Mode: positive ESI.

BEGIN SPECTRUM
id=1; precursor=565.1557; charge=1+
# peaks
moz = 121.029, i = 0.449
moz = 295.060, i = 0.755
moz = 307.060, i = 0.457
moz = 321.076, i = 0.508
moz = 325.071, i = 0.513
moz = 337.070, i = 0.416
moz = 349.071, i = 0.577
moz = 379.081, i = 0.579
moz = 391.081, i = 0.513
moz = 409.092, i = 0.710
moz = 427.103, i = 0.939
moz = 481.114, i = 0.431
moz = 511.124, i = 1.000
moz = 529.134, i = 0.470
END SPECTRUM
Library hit: Isoschaftoside; C26H28O14; [M+H]+; O=c1cc(-c2ccc(O)cc2)oc2c(C3OC(CO)C(O)C(O)C3O)c(O)c(C3OCC(O)C(O)C3O)c(O)c12. The isomer Schaftoside (O=c1cc(-c2ccc(O)cc2)oc2c(C3OCC(O)C(O)C3O)c(O)c(C3OC(CO)C(O)C(O)C3O)c(O)c12) fits about as well. Collision energy 27.5.
Peak formulas, by exact mass: m/z 121.029 C7H5O2+; m/z 295.060 C17H11O5+; m/z 307.060 C18H11O5+; m/z 321.076 C19H13O5+; m/z 325.071 C18H13O6+; m/z 337.070 C19H13O6+; m/z 427.103 C22H19O9+; m/z 481.114 C25H21O10+ (CH8O4 lost); m/z 511.124 C26H23O11+ (3 H2O lost); m/z 529.134 C26H25O12+ (2 H2O lost)

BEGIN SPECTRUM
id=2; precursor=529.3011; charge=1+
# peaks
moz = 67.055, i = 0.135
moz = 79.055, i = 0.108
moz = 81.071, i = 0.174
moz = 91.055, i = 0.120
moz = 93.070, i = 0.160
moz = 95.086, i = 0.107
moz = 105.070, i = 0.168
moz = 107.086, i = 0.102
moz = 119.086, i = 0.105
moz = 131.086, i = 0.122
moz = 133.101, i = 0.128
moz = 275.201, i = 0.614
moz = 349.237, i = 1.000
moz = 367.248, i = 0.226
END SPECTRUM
The ion is C27H45O10+. Confidence 0.95. Collision energy 27.5.
Ranked candidates for C27H44O10 [M+H]+: CCC=CCC1C(=O)C=CC1CCCCCCCC(=O)OCC(O)COC1OC(CO)C(O)C(O)C1O (11%); something else (89%)
Peak formulas, by exact mass: m/z 67.055 C5H7+; m/z 79.055 C6H7+; m/z 81.071 C6H9+; m/z 91.055 C7H7+; m/z 93.070 C7H9+; m/z 95.086 C7H11+; m/z 105.070 C8H9+; m/z 107.086 C8H11+; m/z 119.086 C9H11+; m/z 131.086 C10H11+; m/z 133.101 C10H13+; m/z 275.201 C18H27O2+; m/z 349.237 C21H33O4+; m/z 367.248 C21H35O5+

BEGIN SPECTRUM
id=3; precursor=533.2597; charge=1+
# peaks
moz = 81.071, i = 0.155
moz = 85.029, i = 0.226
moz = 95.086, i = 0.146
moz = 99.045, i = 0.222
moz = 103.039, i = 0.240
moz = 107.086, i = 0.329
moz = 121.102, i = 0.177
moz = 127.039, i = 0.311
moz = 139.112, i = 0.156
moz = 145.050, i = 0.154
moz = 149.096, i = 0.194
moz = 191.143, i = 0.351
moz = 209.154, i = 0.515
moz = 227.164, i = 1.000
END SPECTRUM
The ion is C25H41O12+. Confidence 1.00. Collision energy 27.5.
Peak formulas, by exact mass: m/z 81.071 C6H9+; m/z 85.029 C4H5O2+; m/z 95.086 C7H11+; m/z 99.045 C5H7O2+; m/z 103.039 C4H7O3+; m/z 107.086 C8H11+; m/z 121.102 C9H13+; m/z 127.039 C6H7O3+; m/z 139.112 C9H15O+; m/z 145.050 C6H9O4+; m/z 149.096 C10H13O+; m/z 191.143 C13H19O+; m/z 209.154 C13H21O2+; m/z 227.164 C13H23O3+

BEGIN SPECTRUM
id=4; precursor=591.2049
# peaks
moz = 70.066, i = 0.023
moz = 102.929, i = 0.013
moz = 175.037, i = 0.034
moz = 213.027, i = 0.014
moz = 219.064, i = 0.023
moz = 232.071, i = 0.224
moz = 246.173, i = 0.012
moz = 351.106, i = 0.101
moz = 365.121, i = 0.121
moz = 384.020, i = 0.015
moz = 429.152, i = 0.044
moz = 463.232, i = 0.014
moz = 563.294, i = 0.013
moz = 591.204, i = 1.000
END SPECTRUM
No annotation. Collision energy 27.5.

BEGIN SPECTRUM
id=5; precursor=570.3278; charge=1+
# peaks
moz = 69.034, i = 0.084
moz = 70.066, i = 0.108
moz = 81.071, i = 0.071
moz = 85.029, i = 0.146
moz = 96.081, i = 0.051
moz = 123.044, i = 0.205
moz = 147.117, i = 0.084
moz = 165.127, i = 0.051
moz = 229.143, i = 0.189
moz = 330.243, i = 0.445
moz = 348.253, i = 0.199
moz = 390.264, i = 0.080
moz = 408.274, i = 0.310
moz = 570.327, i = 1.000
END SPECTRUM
C29H48NO10+; most likely C29H47NO10 as [M+H]+. No structure assigned. Confidence 0.96. Collision energy 27.5.
Peak formulas, by exact mass: m/z 69.034 C4H5O+; m/z 70.066 C4H8N+; m/z 81.071 C6H9+; m/z 85.029 C4H5O2+; m/z 96.081 C6H10N+; m/z 123.044 C7H7O2+; m/z 147.117 C11H15+; m/z 165.127 C11H17O+; m/z 229.143 C12H21O4+; m/z 330.243 C21H32NO2+; m/z 348.253 C21H34NO3+; m/z 390.264 C23H36NO4+; m/z 408.274 C23H38NO5+; m/z 570.327 precursor

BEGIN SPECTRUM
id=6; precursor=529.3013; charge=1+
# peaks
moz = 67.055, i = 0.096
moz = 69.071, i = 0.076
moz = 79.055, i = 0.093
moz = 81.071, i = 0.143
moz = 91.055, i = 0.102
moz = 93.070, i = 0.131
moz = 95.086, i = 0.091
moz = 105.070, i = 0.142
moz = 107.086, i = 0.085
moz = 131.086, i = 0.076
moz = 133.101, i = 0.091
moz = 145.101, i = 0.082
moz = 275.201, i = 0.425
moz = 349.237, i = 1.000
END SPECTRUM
The ion is C27H45O10+. Confidence 0.95. Collision energy 27.5.
Ranked candidates for C27H44O10 [M+H]+: CCC=CCC1C(=O)C=CC1CCCCCCCC(=O)OCC(O)COC1OC(CO)C(O)C(O)C1O (11%); something else (89%)
Peak formulas, by exact mass: m/z 67.055 C5H7+; m/z 69.071 C5H9+; m/z 79.055 C6H7+; m/z 81.071 C6H9+; m/z 91.055 C7H7+; m/z 93.070 C7H9+; m/z 95.086 C7H11+; m/z 105.070 C8H9+; m/z 107.086 C8H11+; m/z 131.086 C10H11+; m/z 133.101 C10H13+; m/z 145.101 C11H13+; m/z 275.201 C18H27O2+; m/z 349.237 C21H33O4+

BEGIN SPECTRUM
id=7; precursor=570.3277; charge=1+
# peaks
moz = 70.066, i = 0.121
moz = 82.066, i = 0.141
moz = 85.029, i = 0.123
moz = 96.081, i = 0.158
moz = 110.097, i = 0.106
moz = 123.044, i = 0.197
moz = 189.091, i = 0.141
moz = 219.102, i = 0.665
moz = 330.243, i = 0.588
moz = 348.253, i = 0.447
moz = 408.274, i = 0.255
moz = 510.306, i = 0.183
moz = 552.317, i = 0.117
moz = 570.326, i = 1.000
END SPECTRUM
The ion is C29H48NO10+. Confidence 0.99. Collision energy 27.5.
Peak formulas, by exact mass: m/z 70.066 C4H8N+; m/z 82.066 C5H8N+; m/z 85.029 C4H5O2+; m/z 96.081 C6H10N+; m/z 110.097 C7H12N+; m/z 123.044 C7H7O2+; m/z 189.091 C12H13O2+; m/z 219.102 C13H15O3+; m/z 330.243 C21H32NO2+; m/z 348.253 C21H34NO3+; m/z 408.274 C23H38NO5+; m/z 510.306 C27H44NO8+ (C2H4O2 lost); m/z 552.317 C29H46NO9+ (H2O lost); m/z 570.326 precursor

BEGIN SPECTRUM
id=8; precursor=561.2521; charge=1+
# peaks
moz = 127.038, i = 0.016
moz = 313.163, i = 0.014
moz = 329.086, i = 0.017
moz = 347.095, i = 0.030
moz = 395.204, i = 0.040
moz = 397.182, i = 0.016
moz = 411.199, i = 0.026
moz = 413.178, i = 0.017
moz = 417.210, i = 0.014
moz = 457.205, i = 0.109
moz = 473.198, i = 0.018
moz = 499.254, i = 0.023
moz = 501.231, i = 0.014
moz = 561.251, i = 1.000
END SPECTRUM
C24H42NaO13+; most likely C24H42O13 as [M+Na]+. No structure assigned. Confidence 0.99. Collision energy 27.5.
Peak formulas, by exact mass: m/z 313.163 C14H26NaO6+; m/z 329.086 C12H18NaO9+; m/z 347.095 C12H20NaO10+; m/z 395.204 C19H32NaO7+; m/z 411.199 C19H32NaO8+; m/z 413.178 C18H30NaO9+; m/z 417.210 C18H34NaO9+; m/z 457.205 C20H34NaO10+; m/z 501.231 C22H38NaO11+ (C2H4O2 lost); m/z 561.251 precursor

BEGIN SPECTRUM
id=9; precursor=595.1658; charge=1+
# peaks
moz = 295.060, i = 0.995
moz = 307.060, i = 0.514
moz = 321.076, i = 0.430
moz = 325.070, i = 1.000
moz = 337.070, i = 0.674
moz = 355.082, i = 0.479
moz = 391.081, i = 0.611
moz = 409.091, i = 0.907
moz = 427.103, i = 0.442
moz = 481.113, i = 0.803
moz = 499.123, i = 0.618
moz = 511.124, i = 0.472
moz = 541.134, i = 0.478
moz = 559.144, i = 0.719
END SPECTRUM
C27H30O15, [M+H]+: Vicenin 2 or an isomer (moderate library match). O=c1cc(-c2ccc(O)cc2)oc2c(C3OC(CO)C(O)C(O)C3O)c(O)c(C3OC(CO)C(O)C(O)C3O)c(O)c12 The isomer 5,7-dihydroxy-3-(4-hydroxyphenyl)-6,8-bis[3,4,5-trihydroxy-6-(hydroxymethyl)oxan-2-yl]chromen-4-one (O=c1c(-c2ccc(O)cc2)coc2c(C3OC(CO)C(O)C(O)C3O)c(O)c(C3OC(CO)C(O)C(O)C3O)c(O)c12) fits about as well. Collision energy 27.5.
Peak formulas, by exact mass: m/z 295.060 C17H11O5+; m/z 307.060 C18H11O5+; m/z 321.076 C19H13O5+; m/z 325.070 C18H13O6+; m/z 337.070 C19H13O6+; m/z 355.082 C19H15O7+; m/z 427.103 C22H19O9+; m/z 481.113 C25H21O10+; m/z 499.123 C25H23O11+ (C2H8O4 lost); m/z 511.124 C26H23O11+ (CH8O4 lost); m/z 541.134 C27H25O12+ (3 H2O lost); m/z 559.144 C27H27O13+ (2 H2O lost)

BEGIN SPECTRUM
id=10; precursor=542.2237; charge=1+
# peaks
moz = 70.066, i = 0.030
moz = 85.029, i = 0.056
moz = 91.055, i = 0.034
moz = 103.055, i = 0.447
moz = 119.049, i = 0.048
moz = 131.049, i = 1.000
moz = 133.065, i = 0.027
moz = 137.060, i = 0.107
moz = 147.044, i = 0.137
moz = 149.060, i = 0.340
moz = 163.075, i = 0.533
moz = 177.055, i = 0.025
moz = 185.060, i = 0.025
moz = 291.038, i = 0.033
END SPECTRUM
C25H36NO12+; most likely C25H32O12 as [M+NH4]+. No structure assigned. Confidence 0.97. Collision energy 27.5.
Ranked candidates for C25H32O12 [M+NH4]+: COc1cc(C(OC2OC(CO)C(O)C(O)C2O)C(CO)Oc2ccc(C=CCO)cc2O)ccc1O (12%); something else (88%)
Peak formulas, by exact mass: m/z 85.029 C4H5O2+; m/z 103.055 C8H7+; m/z 119.049 C8H7O+; m/z 131.049 C9H7O+; m/z 137.060 C8H9O2+; m/z 147.044 C9H7O2+; m/z 149.060 C9H9O2+; m/z 163.075 C10H11O2+

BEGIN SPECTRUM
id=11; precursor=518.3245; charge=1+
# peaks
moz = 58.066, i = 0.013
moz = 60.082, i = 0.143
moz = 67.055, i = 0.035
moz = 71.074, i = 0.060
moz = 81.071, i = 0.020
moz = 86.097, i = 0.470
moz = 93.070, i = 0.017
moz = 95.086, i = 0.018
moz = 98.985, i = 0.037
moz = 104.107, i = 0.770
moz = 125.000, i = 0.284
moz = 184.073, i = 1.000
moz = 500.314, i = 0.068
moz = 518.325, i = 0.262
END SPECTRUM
Level 3: LPC 18:3 | C26H48NO7P | [M+H]+. Double-bond position and branching are not determined. Collision energy 27.5.
Peak formulas, by exact mass: m/z 60.082 C3H10N+; m/z 86.097 C5H12N+; m/z 104.107 C5H14NO+; m/z 125.000 C2H6O4P+; m/z 184.073 C5H15NO4P+; m/z 500.314 C26H47NO6P+ (H2O lost); m/z 518.325 precursor

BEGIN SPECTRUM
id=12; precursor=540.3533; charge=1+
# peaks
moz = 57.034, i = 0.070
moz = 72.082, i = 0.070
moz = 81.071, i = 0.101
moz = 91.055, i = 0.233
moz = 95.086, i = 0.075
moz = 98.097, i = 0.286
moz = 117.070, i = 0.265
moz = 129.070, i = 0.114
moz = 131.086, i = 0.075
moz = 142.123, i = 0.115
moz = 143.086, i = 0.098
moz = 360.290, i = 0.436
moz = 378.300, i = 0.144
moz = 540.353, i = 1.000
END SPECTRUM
C29H50NO8+; most likely C29H49NO8 as [M+H]+. No structure assigned. Confidence 0.94. Collision energy 27.5.
Peak formulas, by exact mass: m/z 57.034 C3H5O+; m/z 72.082 C4H10N+; m/z 81.071 C6H9+; m/z 91.055 C7H7+; m/z 95.086 C7H11+; m/z 98.097 C6H12N+; m/z 117.070 C9H9+; m/z 129.070 C10H9+; m/z 131.086 C10H11+; m/z 142.123 C8H16NO+; m/z 143.086 C11H11+; m/z 360.290 C23H38NO2+; m/z 378.300 C23H40NO3+; m/z 540.353 precursor

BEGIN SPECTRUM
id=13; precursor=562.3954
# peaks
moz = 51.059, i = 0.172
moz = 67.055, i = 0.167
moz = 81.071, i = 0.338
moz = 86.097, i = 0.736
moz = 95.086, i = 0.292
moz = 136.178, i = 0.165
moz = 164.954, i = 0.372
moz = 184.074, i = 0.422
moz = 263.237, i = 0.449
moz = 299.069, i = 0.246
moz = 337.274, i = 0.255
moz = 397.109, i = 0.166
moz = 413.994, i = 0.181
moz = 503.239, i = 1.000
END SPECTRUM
No confident match or formula. Collision energy 27.5.

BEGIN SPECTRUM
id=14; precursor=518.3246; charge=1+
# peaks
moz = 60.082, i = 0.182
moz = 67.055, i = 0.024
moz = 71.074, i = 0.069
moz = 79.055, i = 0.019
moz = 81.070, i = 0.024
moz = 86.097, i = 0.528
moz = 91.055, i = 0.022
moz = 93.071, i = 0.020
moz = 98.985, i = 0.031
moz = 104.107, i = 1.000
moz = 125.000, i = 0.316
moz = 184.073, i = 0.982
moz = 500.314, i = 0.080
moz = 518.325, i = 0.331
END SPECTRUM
LPC 18:3, C26H48NO7P, [M+H]+; lysophosphatidylcholine by its class-specific fragments. Collision energy 27.5.
Peak formulas, by exact mass: m/z 60.082 C3H10N+; m/z 86.097 C5H12N+; m/z 104.107 C5H14NO+; m/z 125.000 C2H6O4P+; m/z 184.073 C5H15NO4P+; m/z 500.314 C26H47NO6P+ (H2O lost); m/z 518.325 precursor

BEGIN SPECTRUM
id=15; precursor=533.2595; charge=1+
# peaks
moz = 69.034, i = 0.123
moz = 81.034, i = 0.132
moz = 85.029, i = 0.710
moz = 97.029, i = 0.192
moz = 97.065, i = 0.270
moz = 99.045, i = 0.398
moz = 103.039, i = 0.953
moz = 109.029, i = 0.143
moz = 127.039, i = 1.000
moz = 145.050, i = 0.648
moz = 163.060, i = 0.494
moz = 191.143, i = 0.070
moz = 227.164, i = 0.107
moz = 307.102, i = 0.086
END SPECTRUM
C25H41O12+; most likely C25H40O12 as [M+H]+. No structure assigned. Likely class: Saccharolipids. Confidence 0.97. Collision energy 27.5.
Peak formulas, by exact mass: m/z 69.034 C4H5O+; m/z 81.034 C5H5O+; m/z 85.029 C4H5O2+; m/z 97.029 C5H5O2+; m/z 97.065 C6H9O+; m/z 99.045 C5H7O2+; m/z 103.039 C4H7O3+; m/z 109.029 C6H5O2+; m/z 127.039 C6H7O3+; m/z 145.050 C6H9O4+; m/z 163.060 C6H11O5+; m/z 191.143 C13H19O+; m/z 227.164 C13H23O3+; m/z 307.102 C12H19O9+

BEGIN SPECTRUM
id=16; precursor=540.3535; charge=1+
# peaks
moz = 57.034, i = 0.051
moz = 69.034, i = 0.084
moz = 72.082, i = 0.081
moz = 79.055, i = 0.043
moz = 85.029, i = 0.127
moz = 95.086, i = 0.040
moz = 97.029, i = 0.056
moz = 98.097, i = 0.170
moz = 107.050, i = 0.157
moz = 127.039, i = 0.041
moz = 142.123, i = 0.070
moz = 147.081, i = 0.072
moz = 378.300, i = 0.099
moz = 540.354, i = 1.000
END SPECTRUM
C29H50NO8+; most likely C29H49NO8 as [M+H]+. No structure assigned. Confidence 0.80. Collision energy 27.5.
Peak formulas, by exact mass: m/z 57.034 C3H5O+; m/z 69.034 C4H5O+; m/z 72.082 C4H10N+; m/z 79.055 C6H7+; m/z 85.029 C4H5O2+; m/z 95.086 C7H11+; m/z 97.029 C5H5O2+; m/z 98.097 C6H12N+; m/z 107.050 C7H7O+; m/z 127.039 C6H7O3+; m/z 142.123 C8H16NO+; m/z 147.081 C10H11O+; m/z 378.300 C23H40NO3+; m/z 540.354 precursor

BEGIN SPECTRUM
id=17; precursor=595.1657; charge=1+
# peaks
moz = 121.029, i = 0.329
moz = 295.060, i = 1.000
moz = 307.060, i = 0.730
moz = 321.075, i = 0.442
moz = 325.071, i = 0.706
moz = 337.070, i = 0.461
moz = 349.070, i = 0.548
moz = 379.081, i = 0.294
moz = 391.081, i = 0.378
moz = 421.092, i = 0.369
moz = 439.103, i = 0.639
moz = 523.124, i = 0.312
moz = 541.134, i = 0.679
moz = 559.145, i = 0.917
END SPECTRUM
Formula C27H30O15, ion [M+H]+. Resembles Vicenin 2 (O=c1cc(-c2ccc(O)cc2)oc2c(C3OC(CO)C(O)C(O)C3O)c(O)c(C3OC(CO)C(O)C(O)C3O)c(O)c12) but not peak for peak; possibly an isomer. Alternative with the same formula: 5,7-dihydroxy-3-(4-hydroxyphenyl)-6,8-bis[3,4,5-trihydroxy-6-(hydroxymethyl)oxan-2-yl]chromen-4-one (O=c1c(-c2ccc(O)cc2)coc2c(C3OC(CO)C(O)C(O)C3O)c(O)c(C3OC(CO)C(O)C(O)C3O)c(O)c12). (Flavonoids). Collision energy 27.5.
Peak formulas, by exact mass: m/z 121.029 C7H5O2+; m/z 295.060 C17H11O5+; m/z 307.060 C18H11O5+; m/z 321.075 C19H13O5+; m/z 325.071 C18H13O6+; m/z 337.070 C19H13O6+; m/z 523.124 C27H23O11+ (H8O4 lost); m/z 541.134 C27H25O12+ (3 H2O lost); m/z 559.145 C27H27O13+ (2 H2O lost)

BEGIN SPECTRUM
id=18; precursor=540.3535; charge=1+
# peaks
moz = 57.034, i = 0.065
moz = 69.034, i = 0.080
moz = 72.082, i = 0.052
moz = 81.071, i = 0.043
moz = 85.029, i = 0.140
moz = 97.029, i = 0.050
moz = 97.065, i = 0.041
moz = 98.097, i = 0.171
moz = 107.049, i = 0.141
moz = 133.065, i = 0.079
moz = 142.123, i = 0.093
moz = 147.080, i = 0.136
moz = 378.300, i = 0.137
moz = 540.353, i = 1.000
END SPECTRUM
C29H50NO8+; most likely C29H49NO8 as [M+H]+. No structure assigned. Confidence 0.81. Collision energy 27.5.
Peak formulas, by exact mass: m/z 57.034 C3H5O+; m/z 69.034 C4H5O+; m/z 72.082 C4H10N+; m/z 81.071 C6H9+; m/z 85.029 C4H5O2+; m/z 97.029 C5H5O2+; m/z 97.065 C6H9O+; m/z 98.097 C6H12N+; m/z 107.049 C7H7O+; m/z 133.065 C9H9O+; m/z 142.123 C8H16NO+; m/z 147.080 C10H11O+; m/z 378.300 C23H40NO3+; m/z 540.353 precursor

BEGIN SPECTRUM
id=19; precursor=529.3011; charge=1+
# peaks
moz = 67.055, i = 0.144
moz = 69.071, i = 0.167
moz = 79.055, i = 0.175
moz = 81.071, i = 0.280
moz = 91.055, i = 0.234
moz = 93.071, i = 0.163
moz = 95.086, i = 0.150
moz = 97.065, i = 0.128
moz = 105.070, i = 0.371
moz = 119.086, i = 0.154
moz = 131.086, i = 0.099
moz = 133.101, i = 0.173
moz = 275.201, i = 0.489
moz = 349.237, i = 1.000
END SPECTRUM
The ion is C27H45O10+. Confidence 0.95. Collision energy 27.5.
Ranked candidates for C27H44O10 [M+H]+: CCC=CCC1C(=O)C=CC1CCCCCCCC(=O)OCC(O)COC1OC(CO)C(O)C(O)C1O (11%); something else (89%)
Peak formulas, by exact mass: m/z 67.055 C5H7+; m/z 69.071 C5H9+; m/z 79.055 C6H7+; m/z 81.071 C6H9+; m/z 91.055 C7H7+; m/z 93.071 C7H9+; m/z 95.086 C7H11+; m/z 97.065 C6H9O+; m/z 105.070 C8H9+; m/z 119.086 C9H11+; m/z 131.086 C10H11+; m/z 133.101 C10H13+; m/z 275.201 C18H27O2+; m/z 349.237 C21H33O4+

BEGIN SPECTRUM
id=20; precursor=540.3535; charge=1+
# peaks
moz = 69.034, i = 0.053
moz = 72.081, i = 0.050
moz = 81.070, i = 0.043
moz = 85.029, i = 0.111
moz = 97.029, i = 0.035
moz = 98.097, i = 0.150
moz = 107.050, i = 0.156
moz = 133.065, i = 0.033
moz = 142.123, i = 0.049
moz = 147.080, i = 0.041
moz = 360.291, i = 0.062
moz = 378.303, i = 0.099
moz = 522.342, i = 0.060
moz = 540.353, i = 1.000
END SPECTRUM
C29H50NO8+; most likely C29H49NO8 as [M+H]+. No structure assigned. Confidence 0.80. Collision energy 27.5.
Peak formulas, by exact mass: m/z 69.034 C4H5O+; m/z 72.081 C4H10N+; m/z 81.070 C6H9+; m/z 85.029 C4H5O2+; m/z 97.029 C5H5O2+; m/z 98.097 C6H12N+; m/z 107.050 C7H7O+; m/z 133.065 C9H9O+; m/z 142.123 C8H16NO+; m/z 147.080 C10H11O+; m/z 360.291 C23H38NO2+; m/z 522.342 C29H48NO7+ (H2O lost); m/z 540.353 precursor

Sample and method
Species named by the depositors: Pinellia ternata
MS platform: Q Exactive
Study: Reference metabolome of Pinellia ternata, several tissues, redundant spectra removed
